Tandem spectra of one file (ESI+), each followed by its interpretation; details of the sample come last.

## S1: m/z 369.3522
strong (>30%): 369.3528 [precursor]
medium (5-30%): 135.1174 [C10H15+] 147.1173 [C11H15+] 149.1328 [C11H17+] 161.1327 [C12H17+] 175.1482 [C13H19+] 243.2101 [C18H27+]
weak (<5%): 81.0721 83.0870 93.0717 95.0870 105.0710 [C8H9+] 107.0872 109.1025 119.0863 [C9H11+] 121.1019 [C9H13+] 123.1177 [C9H15+] 133.1018 [C10H13+] 159.1167 [C12H15+] 163.1477 [C12H19+] 187.1480 [C14H19+] 189.1639 [C14H21+] 193.1953 [C14H25+] 201.1636 [C15H21+] 203.1791 [C15H23+] 205.1955 [C15H25+] 215.1797 [C16H23+] 217.1955 [C16H25+] 219.2107 [C16H27+] 229.1950 [C17H25+] 233.2265 [C17H29+] 247.2431 [C18H31+] 257.2274 [C19H29+] 259.2418 [C19H31+] 273.2579 [C20H33+ loss of C7H12] 287.2744 [C21H35+ loss of C6H10]
Interpretation: Composition C27H45+; not identified further. Class: Steroids and steroid derivatives. Eluted at 9.2 min.

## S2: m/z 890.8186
strong (>30%): 890.8076
medium (5-30%): 575.4990 577.5181 [C37H69O4+] 589.5174 [C38H69O4+] 591.5364 [C38H71O4+] 593.5481 [C38H73O4+] 603.5349 [C39H71O4+] 617.5512 [C40H73O4+] 696.5942 855.7361 872.7207 879.7398
weak (<5%): 59.0637 309.2398 327.2520 [C19H35O4+] 339.2869 427.3537 444.3838 [C29H50NO2+] 462.4001 578.5502 [C37H72NO3+] 590.5173 [C37H68NO4+] 592.5367 596.4814 597.4996 598.4881 599.5031 599.5222 [C36H71O6+] 601.5228 602.5212 608.5411 631.5746 695.6087 832.5746 872.5493 873.7642 887.8696
Interpretation: Lipid: TG 53:2 (C56H104O6, [M+NH4]+). Sum composition; the individual chains are not resolved. Eluted at 9.2 min.

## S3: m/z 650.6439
strong (>30%): 264.2690 [C18H34N+] 632.6350 [C42H82NO2+ loss of H2O]
medium (5-30%): 282.2792 [C18H36NO+] 614.6228 [C42H80NO+ loss of 2 H2O] 650.6441 [precursor]
weak (<5%): 252.2687 [C17H34N+] 602.6218
Interpretation: Lipid: Cer 18:1;O2/24:0 (C42H83NO3, [M+H]+). Double-bond positions are not determined. Eluted at 8.9 min.

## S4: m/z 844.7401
strong (>30%): 844.7347 [precursor]
medium (5-30%): 547.4704 [C35H63O4+] 599.5031 [C39H67O4+] 827.7149 [C53H95O6+ loss of NH3]
weak (<5%): 184.0719 195.0325 211.2088 263.2334 277.2180 523.4754 545.4649 549.4802 562.4578 571.4755 [C37H63O4+] 573.4841 575.5089 577.5378 588.4866 601.5171 [C39H69O4+] 601.5429 616.5010 721.4642 786.6047 809.6868 826.6005 842.0549
Interpretation: triacylglycerol; TG 50:4; C53H94O6; [M+NH4]+. Eluted at 9.1 min.

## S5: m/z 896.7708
strong (>30%): 599.5021 [C39H67O4+] 896.7694 [precursor]
medium (5-30%): 879.7430 [C57H99O6+ loss of NH3]
weak (<5%): 195.0364 337.2729 575.5003 597.4797 601.5153 861.7318 893.9506
Interpretation: triacylglycerol; TG 54:6; C57H98O6; [M+NH4]+. Only the total of carbons and double bonds is known. Eluted at 9.1 min.

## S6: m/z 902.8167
strong (>30%): 603.5342 [C39H71O4+] 902.8135 [precursor]
medium (5-30%): 601.5205 [C39H69O4+] 602.5206 605.5484 [C39H73O4+] 885.7881 [C57H105O6+ loss of NH3]
weak (<5%): 575.5043 [C37H67O4+] 600.5042 604.5374 605.4786 629.4783 629.5537 867.7111
Interpretation: triacylglycerol; TG 54:3; C57H104O6; [M+NH4]+. Only the total of carbons and double bonds is known. Eluted at 9.1 min.

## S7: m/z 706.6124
strong (>30%): 369.3521 [C27H45+]
medium (5-30%): 303.2320 [C20H31O2+] 367.3368 [C27H43+] 671.5768 [C47H75O2+ loss of H2O + NH3] 706.6119 [precursor]
weak (<5%): 135.1168 147.1168 161.1319 243.2116 287.2722
Interpretation: [M+NH4]+ of CE 20:4;O, C47H76O3. Eluted at 9.2 min.

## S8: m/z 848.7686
strong (>30%): 575.5029 [C37H67O4+] 848.7697 [precursor]
medium (5-30%): 549.4850 551.5035 [C35H67O4+] 577.5178 [C37H69O4+] 603.5312
weak (<5%): 263.2376 547.4755 550.4929 831.7452
Interpretation: triacylglycerol; TG 50:2; C53H98O6; [M+NH4]+. Eluted at 8.9 min.

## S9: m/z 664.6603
strong (>30%): 264.2690 [C18H34N+] 646.6493 [C43H84NO2+ loss of H2O]
medium (5-30%): 282.2784 [C18H36NO+] 628.6373 [C43H82NO+ loss of 2 H2O] 664.6611 [precursor]
weak (<5%): 252.2683 616.6438
Interpretation: Fragments are those of a ceramide. Mass fits Cer 18:1;O2/25:0, C43H85NO3, as [M+H]+. Eluted at 9.1 min.

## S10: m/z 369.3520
strong (>30%): 369.3521 [precursor]
medium (5-30%): 135.1173 [C10H15+] 147.1169 [C11H15+] 161.1327 [C12H17+]
weak (<5%): 69.0730 81.0716 83.0871 95.0874 105.0714 107.0866 [C8H11+] 109.1025 119.0863 [C9H11+] 121.1023 [C9H13+] 123.1178 [C9H15+] 133.1026 149.1327 [C11H17+] 151.1481 [C11H19+] 159.1181 [C12H15+] 163.1485 [C12H19+] 175.1482 [C13H19+] 189.1644 [C14H21+] 193.1953 [C14H25+] 201.1654 [C15H21+] 203.1794 [C15H23+] 205.1946 [C15H25+] 215.1789 [C16H23+] 217.1950 [C16H25+] 219.2106 [C16H27+] 229.1965 [C17H25+] 233.2250 243.2101 [C18H27+] 247.2407 257.2258 [C19H29+] 259.2425 [C19H31+] 273.2586 [C20H33+ loss of C7H12] 287.2734 [C21H35+ loss of C6H10]
Interpretation: Composition C27H45+; not identified further. Class: Steroids and steroid derivatives. Possibly formed in the source. Eluted at 8.8 min.

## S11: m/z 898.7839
strong (>30%): 601.5190 [C39H69O4+] 898.7856 [precursor]
medium (5-30%): 599.5047 [C39H67O4+] 881.7585 [C57H101O6+ loss of NH3]
weak (<5%): 263.2387 577.5203 600.5072 603.5331
Interpretation: Lipid: TG 54:5 (C57H100O6, [M+NH4]+). Eluted at 8.9 min.

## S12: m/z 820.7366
strong (>30%): 820.7368 [precursor]
medium (5-30%): 521.4575 [C33H61O4+] 523.4692 547.4700 [C35H63O4+] 549.4848 575.5056 [C37H67O4+] 603.5324 [C39H71O4+]
weak (<5%): 184.0721 211.2045 263.2400 519.4371 522.4615 577.5231 [C37H69O4+] 602.5035 635.6116 735.5610 743.6328 785.6719 785.7273 802.7198 803.7213 818.1300 818.2026
Interpretation: Level 3: TG 48:2 | C51H94O6 | [M+NH4]+. Eluted at 9.1 min.

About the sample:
Species named by the depositors: Homo sapiens/Rattus norvegicus
Study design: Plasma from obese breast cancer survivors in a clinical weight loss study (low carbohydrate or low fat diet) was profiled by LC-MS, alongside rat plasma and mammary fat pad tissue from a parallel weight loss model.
Method: QTOF positive mode
Study: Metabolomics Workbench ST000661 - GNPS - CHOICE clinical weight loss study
